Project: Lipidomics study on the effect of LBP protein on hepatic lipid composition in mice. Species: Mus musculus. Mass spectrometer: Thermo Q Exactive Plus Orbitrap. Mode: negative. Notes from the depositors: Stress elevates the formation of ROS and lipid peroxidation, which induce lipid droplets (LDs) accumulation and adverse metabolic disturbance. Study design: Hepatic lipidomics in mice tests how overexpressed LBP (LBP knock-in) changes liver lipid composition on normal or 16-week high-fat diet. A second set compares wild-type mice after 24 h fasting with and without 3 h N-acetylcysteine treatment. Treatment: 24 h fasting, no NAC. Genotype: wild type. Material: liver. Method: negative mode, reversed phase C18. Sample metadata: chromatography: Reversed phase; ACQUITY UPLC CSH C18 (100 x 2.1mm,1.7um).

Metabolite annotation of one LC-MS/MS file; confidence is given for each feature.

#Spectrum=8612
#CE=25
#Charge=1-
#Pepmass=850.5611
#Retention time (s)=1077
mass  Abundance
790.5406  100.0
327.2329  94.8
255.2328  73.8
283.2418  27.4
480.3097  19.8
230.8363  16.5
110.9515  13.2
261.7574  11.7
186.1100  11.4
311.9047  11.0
PC 16:0_22:6, C46H80NO8P, [M+HCOO]-; phosphatidylcholine by its class-specific fragments.
Peak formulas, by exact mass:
  255.2328 = C16H31O2-
  327.2329 = C22H31O2-
  480.3097 = C23H47NO7P-
  790.5406 = C45H77NO8P- loss of C2H4O2

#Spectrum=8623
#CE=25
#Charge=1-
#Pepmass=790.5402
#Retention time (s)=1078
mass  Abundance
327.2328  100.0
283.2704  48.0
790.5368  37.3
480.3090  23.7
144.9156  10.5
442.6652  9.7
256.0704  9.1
C45H77NO8P-; most likely C45H78NO8P as [M-H]-. No structure assigned. Confidence 0.97.
Peak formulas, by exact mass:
  327.2328 = C22H31O2-
  480.3090 = C23H47NO7P-
  790.5368 = precursor

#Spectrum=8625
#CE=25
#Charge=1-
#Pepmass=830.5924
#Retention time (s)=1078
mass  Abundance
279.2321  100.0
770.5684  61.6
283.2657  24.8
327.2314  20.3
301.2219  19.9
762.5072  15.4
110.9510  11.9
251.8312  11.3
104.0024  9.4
Level 3: PC 18:0_18:2 | C44H84NO8P | [M+HCOO]-. Chain lengths come from the fragments; sn-positions and double-bond positions are open.
Peak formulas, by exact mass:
  279.2321 = C18H31O2-
  770.5684 = C43H81NO8P- loss of C2H4O2

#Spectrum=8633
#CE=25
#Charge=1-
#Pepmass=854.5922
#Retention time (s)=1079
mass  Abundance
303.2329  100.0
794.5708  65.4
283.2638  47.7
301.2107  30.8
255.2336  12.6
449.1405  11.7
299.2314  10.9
Head-group and chain ions give phosphatidylcholine: PC 18:0_20:4, C46H84NO8P, [M+HCOO]-.
Peak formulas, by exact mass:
  255.2336 = C16H31O2-
  283.2638 = C18H35O2-
  303.2329 = C20H31O2-
  794.5708 = C45H81NO8P- loss of C2H4O2

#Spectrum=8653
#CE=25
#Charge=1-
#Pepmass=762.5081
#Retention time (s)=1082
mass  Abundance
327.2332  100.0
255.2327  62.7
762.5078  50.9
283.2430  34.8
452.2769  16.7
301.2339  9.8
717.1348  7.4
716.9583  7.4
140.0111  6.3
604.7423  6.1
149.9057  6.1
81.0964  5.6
Level 3: PE 16:0_22:6 | C43H74NO8P | [M-H]-. Chain lengths come from the fragments; sn-positions and double-bond positions are open. Possibly an in-source product of 8625.
Peak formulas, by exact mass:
  140.0111 = C2H7NO4P-
  255.2327 = C16H31O2-
  283.2430 = C21H31-
  327.2332 = C22H31O2-
  452.2769 = C21H43NO7P-
  762.5078 = precursor

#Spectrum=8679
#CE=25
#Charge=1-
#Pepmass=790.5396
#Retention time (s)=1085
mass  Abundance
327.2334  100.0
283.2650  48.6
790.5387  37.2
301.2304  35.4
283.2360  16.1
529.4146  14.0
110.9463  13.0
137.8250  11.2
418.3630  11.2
C45H77NO8P-; most likely C45H78NO8P as [M-H]-. No structure assigned. Likely class: Glycerophospholipids. Confidence 0.96.
Peak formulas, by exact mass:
  283.2650 = C18H35O2-
  327.2334 = C22H31O2-
  529.4146 = C33H55NO4-•
  790.5387 = precursor

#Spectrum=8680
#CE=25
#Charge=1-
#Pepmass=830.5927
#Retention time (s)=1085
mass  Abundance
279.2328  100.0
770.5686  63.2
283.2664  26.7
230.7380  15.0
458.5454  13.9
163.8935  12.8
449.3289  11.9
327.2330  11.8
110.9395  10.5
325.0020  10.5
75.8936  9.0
C45H85NO10P-; most likely C44H84NO8P as [M+HCOO]-. No structure assigned. Likely class: Glycerophospholipids. Confidence 0.94.
Peak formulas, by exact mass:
  279.2328 = C18H31O2-
  327.2330 = C22H31O2-
  449.3289 = C30H43NO2-•
  770.5686 = C43H81NO8P- loss of C2H4O2

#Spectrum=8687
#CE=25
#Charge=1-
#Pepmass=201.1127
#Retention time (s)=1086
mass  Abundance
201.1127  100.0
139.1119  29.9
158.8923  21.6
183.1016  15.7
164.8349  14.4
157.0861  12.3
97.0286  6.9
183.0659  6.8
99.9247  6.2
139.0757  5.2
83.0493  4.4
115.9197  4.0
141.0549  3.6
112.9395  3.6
Composition C10H17O4-; not identified further. Confidence 0.91.
Peak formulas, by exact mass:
  83.0493 = C5H7O-
  97.0286 = C5H5O2-
  139.0757 = C8H11O2- loss of C2H6O2
  139.1119 = C9H15O- loss of CH2O3
  141.0549 = C7H9O3- loss of C3H8O
  157.0861 = C8H13O3- loss of C2H4O
  183.1016 = C10H15O3- loss of H2O
  201.1127 = precursor

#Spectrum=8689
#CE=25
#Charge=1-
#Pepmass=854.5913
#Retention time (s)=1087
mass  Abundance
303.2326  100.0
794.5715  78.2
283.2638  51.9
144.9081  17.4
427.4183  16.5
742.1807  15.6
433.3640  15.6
Level 3: PC 18:0_20:4 | C46H84NO8P | [M+HCOO]-.
Peak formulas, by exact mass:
  283.2638 = C18H35O2-
  303.2326 = C20H31O2-
  427.4183 = C30H53N-•
  794.5715 = C45H81NO8P- loss of C2H4O2

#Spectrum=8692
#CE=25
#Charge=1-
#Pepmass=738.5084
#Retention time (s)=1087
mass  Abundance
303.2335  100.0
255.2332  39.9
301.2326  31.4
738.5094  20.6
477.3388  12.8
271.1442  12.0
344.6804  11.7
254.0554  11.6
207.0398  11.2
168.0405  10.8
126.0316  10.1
C41H73NO8P-; most likely C41H74NO8P as [M-H]-. No structure assigned. Confidence 0.94.
Peak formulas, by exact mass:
  126.0316 = C2H9NO3P-
  255.2332 = C16H31O2-
  303.2335 = C20H31O2-
  477.3388 = C28H48NO3P-•
  738.5094 = precursor

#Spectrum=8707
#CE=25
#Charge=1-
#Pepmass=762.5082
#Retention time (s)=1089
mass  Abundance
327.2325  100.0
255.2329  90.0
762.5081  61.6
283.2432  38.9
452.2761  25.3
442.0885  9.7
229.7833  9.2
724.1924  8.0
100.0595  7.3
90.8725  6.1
C43H73NO8P-; most likely C43H74NO8P as [M-H]-. No structure assigned. Confidence 0.99.
Peak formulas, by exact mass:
  255.2329 = C16H31O2-
  283.2432 = C21H31-
  327.2325 = C22H31O2-
  762.5081 = precursor

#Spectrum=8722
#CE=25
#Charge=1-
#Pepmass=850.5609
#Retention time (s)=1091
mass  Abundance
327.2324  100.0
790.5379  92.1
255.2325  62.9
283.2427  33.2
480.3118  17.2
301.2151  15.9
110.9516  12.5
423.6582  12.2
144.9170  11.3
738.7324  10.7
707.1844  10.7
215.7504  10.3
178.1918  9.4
Lipid: PC 16:0_22:6 (C46H80NO8P, [M+HCOO]-).
Peak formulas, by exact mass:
  255.2325 = C16H31O2-
  283.2427 = C21H31-
  327.2324 = C22H31O2-
  480.3118 = C30H42NO4-
  790.5379 = C45H77NO8P- loss of C2H4O2
